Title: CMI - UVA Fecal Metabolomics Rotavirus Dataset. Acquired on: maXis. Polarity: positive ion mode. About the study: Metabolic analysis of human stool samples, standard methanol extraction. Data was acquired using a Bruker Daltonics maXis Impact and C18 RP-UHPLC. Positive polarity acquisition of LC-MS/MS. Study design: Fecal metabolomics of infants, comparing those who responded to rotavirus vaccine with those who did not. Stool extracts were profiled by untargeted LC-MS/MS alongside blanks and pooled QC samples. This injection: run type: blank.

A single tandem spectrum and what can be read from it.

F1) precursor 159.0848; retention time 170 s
main peaks [over 10%]: 77.0057 [C2H5OS+ (C6H10 lost)]; 81.0701 [C6H9+ (C2H6OS lost)]; 95.0160; 141.0743 [C8H13S+ (H2O lost)]; 159.0848 [C8H15OS+ precursor]. other peaks [up to 10%]: 78.0071; 113.0258; 117.0379 [C5H9OS+ (C3H6 lost)]; 131.0524 [C6H11OS+ (C2H4 lost)]; 149.0627.

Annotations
F1 (159.0848): Composition C8H15OS+; not identified further.
